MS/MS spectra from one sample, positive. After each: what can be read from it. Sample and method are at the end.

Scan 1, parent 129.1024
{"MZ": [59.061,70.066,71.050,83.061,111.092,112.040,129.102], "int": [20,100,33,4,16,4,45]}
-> Ion C6H13N2O+, likely [M+H]+ of C6H12N2O; structure open. Confidence 0.76. Observed at 3.1 min.
Peaks:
- 129.102: precursor
- 111.092: C6H11N2+
- 83.061: C4H7N2+
- 71.050: C4H7O+
- 70.066: C4H8N+
- 59.061: C2H7N2+

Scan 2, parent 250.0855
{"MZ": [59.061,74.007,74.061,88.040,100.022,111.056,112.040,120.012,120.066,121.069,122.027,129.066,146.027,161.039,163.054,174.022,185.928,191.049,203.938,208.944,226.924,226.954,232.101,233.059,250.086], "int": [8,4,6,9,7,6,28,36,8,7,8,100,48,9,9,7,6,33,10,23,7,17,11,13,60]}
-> Ion C8H16N3O4S+, likely [M+H]+ of C8H15N3O4S; structure open. Likely class: Carboxylic acids and derivatives. Confidence 0.94. Observed at 3.1 min.
Possible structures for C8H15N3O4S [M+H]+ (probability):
- CC(N)=NC(CSCC(N)C(=O)O)C(=O)O (in silico) (19%)
- other (81%)
Peaks:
- 250.086: precursor
- 233.059: C8H13N2O4S+
- 191.049: C6H11N2O3S+
- 174.022: C6H8NO3S+
- 163.054: C5H11N2O2S+
- 161.039: C5H9N2O2S+
- 146.027: C5H8NO2S+
- 129.066: C5H9N2O2+
- 122.027: C3H8NO2S+
- 121.069: C5H13OS+
- 120.066: C4H10NO3+
- 120.012: C3H6NO2S+
- 112.040: C5H6NO2+
- 111.056: C5H7N2O+
- 100.022: C4H6NS+
- 88.040: C3H6NO2+
- 74.061: C3H8NO+
- 74.007: C2H4NS+
- 59.061: C2H7N2+

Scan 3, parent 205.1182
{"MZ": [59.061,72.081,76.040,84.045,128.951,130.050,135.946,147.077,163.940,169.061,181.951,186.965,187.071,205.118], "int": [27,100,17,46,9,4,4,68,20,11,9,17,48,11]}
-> Ion C8H17N2O4+, likely [M+H]+ of C8H16N2O4; structure open. Likely class: Carboxylic acids and derivatives. Confidence 0.99. Observed at 3.2 min.
Peaks:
- 205.118: precursor
- 147.077: C5H11N2O3+
- 130.050: C5H8NO3+
- 84.045: C4H6NO+
- 76.040: C2H6NO2+
- 72.081: C4H10N+
- 59.061: C2H7N2+

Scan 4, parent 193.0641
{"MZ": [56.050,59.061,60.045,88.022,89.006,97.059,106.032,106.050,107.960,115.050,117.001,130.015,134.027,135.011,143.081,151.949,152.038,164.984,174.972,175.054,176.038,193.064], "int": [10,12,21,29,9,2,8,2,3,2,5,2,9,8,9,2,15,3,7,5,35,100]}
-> Composition C6H13N2O3S+; not identified further. Confidence 0.99. Observed at 3.2 min.
Peaks:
- 193.064: precursor
- 176.038: C6H10NO3S+
- 175.054: C6H11N2O2S+
- 152.038: C4H10NO3S+
- 143.081: C6H11N2O2+
- 135.011: C4H7O3S+
- 134.027: C4H8NO2S+
- 117.001: C4H5O2S+
- 115.050: C4H7N2O2+
- 106.050: C3H8NO3+
- 106.032: C3H8NOS+
- 89.006: C3H5OS+
- 88.022: C3H6NS+
- 60.045: C2H6NO+
- 59.061: C2H7N2+
- 56.050: C3H6N+

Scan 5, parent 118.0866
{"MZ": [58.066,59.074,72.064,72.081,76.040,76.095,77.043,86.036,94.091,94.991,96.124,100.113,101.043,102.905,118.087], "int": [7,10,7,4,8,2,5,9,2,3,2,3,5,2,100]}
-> Composition C5H12NO2+; not identified further. Confidence 0.93. Observed at 3.2 min.
Peaks:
- 118.087: precursor
- 76.040: C2H6NO2+
- 72.081: C4H10N+
- 58.066: C3H8N+

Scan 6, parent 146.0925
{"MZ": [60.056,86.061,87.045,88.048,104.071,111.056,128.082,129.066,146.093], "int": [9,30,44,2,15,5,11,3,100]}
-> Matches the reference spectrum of 4-guanidinobutanoic acid. Formula C5H11N3O2, ion [M+H]+, structure N=C(N)NCCCC(=O)O. Isomers are not excluded. Observed at 3.2 min.
Peaks:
- 146.093: precursor
- 129.066: C5H9N2O2+
- 128.082: C5H10N3O+
- 111.056: C5H7N2O+
- 104.071: C4H10NO2+
- 87.045: C4H7O2+ (piece *CCCC(=O)O)
- 86.061: C4H8NO+

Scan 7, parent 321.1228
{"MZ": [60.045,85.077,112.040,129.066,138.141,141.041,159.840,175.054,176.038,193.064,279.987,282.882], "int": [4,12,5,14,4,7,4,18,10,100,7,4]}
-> Composition C11H21N4O5S+; not identified further. Another ion of the same compound would help confirm this. Confidence 0.93. Observed at 3.2 min.
Peaks:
- 193.064: C6H13N2O3S+
- 176.038: C6H10NO3S+
- 175.054: C6H11N2O2S+
- 141.041: C4H5N4O2+
- 129.066: C5H9N2O2+
- 112.040: C5H6NO2+
- 85.077: C4H9N2+
- 60.045: C2H6NO+

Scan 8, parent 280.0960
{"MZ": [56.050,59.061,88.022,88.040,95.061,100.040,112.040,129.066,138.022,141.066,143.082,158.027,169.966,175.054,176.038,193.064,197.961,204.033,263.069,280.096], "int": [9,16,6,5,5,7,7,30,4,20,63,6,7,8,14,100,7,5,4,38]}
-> Ion C9H18N3O5S+, likely [M+H]+ of C9H17N3O5S; structure open. Likely class: Carboxylic acids and derivatives. Confidence 0.94. Observed at 3.2 min.
Peaks:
- 280.096: precursor
- 263.069: C9H15N2O5S+
- 204.033: C7H10NO4S+
- 193.064: C6H13N2O3S+
- 176.038: C6H10NO3S+
- 175.054: C6H11N2O2S+
- 158.027: C6H8NO2S+
- 143.082: C6H11N2O2+
- 141.066: C6H9N2O2+
- 138.022: C3H8NO3S+
- 129.066: C5H9N2O2+
- 112.040: C5H6NO2+
- 100.040: C4H6NO2+
- 95.061: C5H7N2+
- 88.040: C3H6NO2+
- 88.022: C3H6NS+
- 59.061: C2H7N2+
- 56.050: C3H6N+

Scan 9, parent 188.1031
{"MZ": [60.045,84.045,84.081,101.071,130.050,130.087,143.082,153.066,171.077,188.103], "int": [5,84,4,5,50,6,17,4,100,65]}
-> Ion C7H14N3O3+, likely [M+H]+ of C7H13N3O3; structure open. Confidence 0.96. Observed at 3.2 min.
Possible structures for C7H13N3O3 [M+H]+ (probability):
- CC(=N)NC(=O)CCC(N)C(=O)O (in silico) (13%)
- CC(=O)NC(CCC(=N)N)C(=O)O (in silico) (5%)
- 5-amino-2-(1-aminoethylideneamino)-5-oxopentanoic acid, CC(N)=NC(CCC(N)=O)C(=O)O (5%)
- other (77%)
Peaks:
- 188.103: precursor
- 171.077: C7H11N2O3+
- 153.066: C7H9N2O2+
- 143.082: C6H11N2O2+
- 130.087: C6H12NO2+
- 130.050: C5H8NO3+
- 101.071: C4H9N2O+
- 84.081: C5H10N+
- 84.045: C4H6NO+
- 60.045: C2H6NO+

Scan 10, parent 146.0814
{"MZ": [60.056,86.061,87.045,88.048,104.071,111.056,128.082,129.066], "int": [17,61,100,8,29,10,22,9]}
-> Composition C6H12NO3+; not identified further. Likely class: Carboxylic acids and derivatives. Confidence 1.00. Observed at 3.2 min.
Peaks:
- 104.071: C4H10NO2+
- 87.045: C4H7O2+
- 86.061: C4H8NO+

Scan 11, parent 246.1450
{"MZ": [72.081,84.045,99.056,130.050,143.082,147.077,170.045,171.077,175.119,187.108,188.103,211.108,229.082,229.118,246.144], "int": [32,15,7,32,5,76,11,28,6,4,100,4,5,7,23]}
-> Composition C10H20N3O4+; not identified further. Another ion of the same compound would help confirm this. Confidence 0.93. Observed at 3.2 min.
Peaks:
- 246.144: precursor
- 229.118: C10H17N2O4+
- 211.108: C10H15N2O3+
- 188.103: C7H14N3O3+
- 187.108: C8H15N2O3+
- 171.077: C7H11N2O3+
- 147.077: C5H11N2O3+
- 143.082: C6H11N2O2+
- 130.050: C5H8NO3+
- 99.056: C4H7N2O+
- 84.045: C4H6NO+
- 72.081: C4H10N+

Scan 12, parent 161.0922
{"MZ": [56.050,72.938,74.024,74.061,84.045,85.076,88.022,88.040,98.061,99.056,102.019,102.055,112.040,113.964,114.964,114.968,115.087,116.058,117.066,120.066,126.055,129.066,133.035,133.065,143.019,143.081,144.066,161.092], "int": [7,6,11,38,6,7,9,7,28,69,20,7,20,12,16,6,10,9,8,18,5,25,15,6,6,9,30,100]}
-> Ion C6H13N2O3+, likely [M+H]+ of C6H12N2O3; structure open. Confidence 0.84. Observed at 3.2 min.
Peaks:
- 161.092: precursor
- 144.066: C6H10NO3+
- 143.081: C6H11N2O2+
- 129.066: C5H9N2O2+
- 126.055: C6H8NO2+
- 120.066: C4H10NO3+
- 117.066: C4H9N2O2+
- 115.087: C5H11N2O+
- 112.040: C5H6NO2+
- 102.055: C4H8NO2+
- 102.019: C3H4NO3+
- 99.056: C4H7N2O+
- 98.061: C5H8NO+
- 88.040: C3H6NO2+
- 85.076: C4H9N2+
- 84.045: C4H6NO+
- 74.061: C3H8NO+
- 74.024: C2H4NO2+
- 56.050: C3H6N+

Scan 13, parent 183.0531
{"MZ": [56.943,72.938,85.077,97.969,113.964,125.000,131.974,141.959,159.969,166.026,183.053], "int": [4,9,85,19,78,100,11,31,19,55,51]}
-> Ion C6H12KN2O2+, likely [M+K]+ of C6H12N2O2; structure open. Likely class: Carboxylic acids and derivatives. Another ion of the same compound would help confirm this. Confidence 0.91. Observed at 3.3 min.
Peaks:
- 183.053: precursor
- 166.026: C6H9KNO2+
- 125.000: C4H6KO2+
- 85.077: C4H9N2+

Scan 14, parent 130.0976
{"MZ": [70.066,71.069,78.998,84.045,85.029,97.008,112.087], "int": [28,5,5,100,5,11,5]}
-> Composition C5H12N3O+; not identified further. Confidence 0.97. Observed at 3.3 min.
Peaks:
- 112.087: C5H10N3+
- 84.045: C4H6NO+
- 70.066: C4H8N+

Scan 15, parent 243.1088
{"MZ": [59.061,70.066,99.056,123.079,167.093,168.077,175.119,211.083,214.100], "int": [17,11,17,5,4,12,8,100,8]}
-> Composition C9H15N4O4+; not identified further. Confidence 0.99. Observed at 3.3 min.
Peaks:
- 211.083: C8H11N4O3+
- 168.077: C7H10N3O2+
- 167.093: C7H11N4O+
- 99.056: C4H7N2O+
- 70.066: C4H8N+
- 59.061: C2H7N2+

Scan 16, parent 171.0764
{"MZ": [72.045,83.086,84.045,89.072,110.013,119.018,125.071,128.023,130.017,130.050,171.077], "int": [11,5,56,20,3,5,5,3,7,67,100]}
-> Composition C7H11N2O3+; not identified further. Likely class: Carboxylic acids and derivatives. May be an in-source fragment. Confidence 1.00. Observed at 3.3 min.
Peaks:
- 171.077: precursor
- 130.050: C5H8NO3+
- 125.071: C6H9N2O+
- 89.072: C3H9N2O+
- 84.045: C4H6NO+
- 83.086: C6H11+
- 72.045: C3H6NO+

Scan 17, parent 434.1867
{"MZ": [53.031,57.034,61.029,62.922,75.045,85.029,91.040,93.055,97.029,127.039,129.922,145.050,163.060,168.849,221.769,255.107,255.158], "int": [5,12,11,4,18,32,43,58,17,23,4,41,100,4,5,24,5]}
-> Ion C15H32NO13+, likely [M+NH4]+ of C15H28O13; structure open. Likely class: Glycerolipids. Confidence 0.98. Observed at 3.3 min.
Possible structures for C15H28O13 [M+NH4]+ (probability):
- OCC(O)COC1OC(COC2OC(CO)C(O)C(O)C2O)C(O)C(O)C1O (9%)
- OCC1OC(OCC(O)COC2OC(CO)C(O)C(O)C2O)C(O)C(O)C1O (5%)
- 2-(D-glucopyranosyloxy)-3-hydroxypropyl D-galactopyranoside, OCC(COC1OC(CO)C(O)C(O)C1O)OC1OC(CO)C(O)C(O)C1O (4%)
- other (82%)
Peaks:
- 255.107: C9H19O8+
- 163.060: C6H11O5+
- 145.050: C6H9O4+
- 127.039: C6H7O3+
- 97.029: C5H5O2+
- 93.055: C3H9O3+
- 91.040: C3H7O3+
- 85.029: C4H5O2+
- 75.045: C3H7O2+
- 61.029: C2H5O2+
- 57.034: C3H5O+

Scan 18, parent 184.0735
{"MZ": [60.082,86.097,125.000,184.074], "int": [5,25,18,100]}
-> Composition C5H15NO4P+; not identified further. Confidence 1.00. Observed at 3.3 min.
Peaks:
- 184.074: precursor
- 125.000: C2H6O4P+
- 86.097: C5H12N+
- 60.082: C3H10N+

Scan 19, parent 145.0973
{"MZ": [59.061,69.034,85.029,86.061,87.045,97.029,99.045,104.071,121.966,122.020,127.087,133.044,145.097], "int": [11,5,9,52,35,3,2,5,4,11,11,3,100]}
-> Ion C6H13N2O2+, likely [M+H]+ of C6H12N2O2; structure open. Confidence 0.98. Observed at 3.3 min.
Possible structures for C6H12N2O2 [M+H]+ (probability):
- CC(N)=NCCCC(=O)O (in silico) (12%)
- other (88%)
Peaks:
- 145.097: precursor
- 127.087: C6H11N2O+
- 104.071: C4H10NO2+
- 99.045: C5H7O2+
- 87.045: C4H7O2+
- 86.061: C4H8NO+
- 85.029: C4H5O2+
- 69.034: C4H5O+
- 59.061: C2H7N2+

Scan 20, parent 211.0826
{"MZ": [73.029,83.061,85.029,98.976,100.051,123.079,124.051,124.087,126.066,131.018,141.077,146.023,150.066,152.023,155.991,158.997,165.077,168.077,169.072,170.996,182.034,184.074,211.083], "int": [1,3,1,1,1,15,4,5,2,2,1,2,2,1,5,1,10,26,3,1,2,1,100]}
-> Composition C8H11N4O3+; not identified further. Confidence 0.98. Observed at 3.3 min.
Peaks:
- 211.083: precursor
- 169.072: C6H9N4O2+
- 168.077: C7H10N3O2+
- 165.077: C7H9N4O+
- 150.066: C7H8N3O+
- 141.077: C5H9N4O+
- 126.066: C5H8N3O+
- 124.087: C6H10N3+
- 124.051: C5H6N3O+
- 123.079: C6H9N3+•
- 100.051: C3H6N3O+
- 85.029: C4H5O2+
- 83.061: C4H7N2+
- 73.029: C3H5O2+

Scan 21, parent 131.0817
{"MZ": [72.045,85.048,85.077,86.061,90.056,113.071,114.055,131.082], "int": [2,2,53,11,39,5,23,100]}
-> Composition C5H11N2O2+; not identified further. Confidence 1.00. Observed at 3.3 min.
Peaks:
- 131.082: precursor
- 114.055: C5H8NO2+
- 113.071: C5H9N2O+
- 90.056: C3H8NO2+
- 86.061: C4H8NO+
- 85.077: C4H9N2+
- 72.045: C3H6NO+

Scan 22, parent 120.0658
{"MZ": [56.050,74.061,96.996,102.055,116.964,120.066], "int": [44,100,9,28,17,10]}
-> Ion C4H10NO3+, likely [M+H]+ of C4H9NO3; structure open. Confidence 0.99. Observed at 3.3 min.
Possible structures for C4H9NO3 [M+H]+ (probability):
- threonine, CC(O)C(N)C(=O)O (14%)
- other (86%)
Peaks:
- 120.066: precursor
- 102.055: C4H8NO2+
- 74.061: C3H8NO+
- 56.050: C3H6N+

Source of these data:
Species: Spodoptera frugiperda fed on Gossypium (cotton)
MS platform: Q Exactive
Preparation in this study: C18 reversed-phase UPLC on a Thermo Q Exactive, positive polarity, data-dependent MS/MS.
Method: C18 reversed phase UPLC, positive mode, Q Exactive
Material: larval midgut content
Dataset: Massive Cotton pos gutcontent faeces
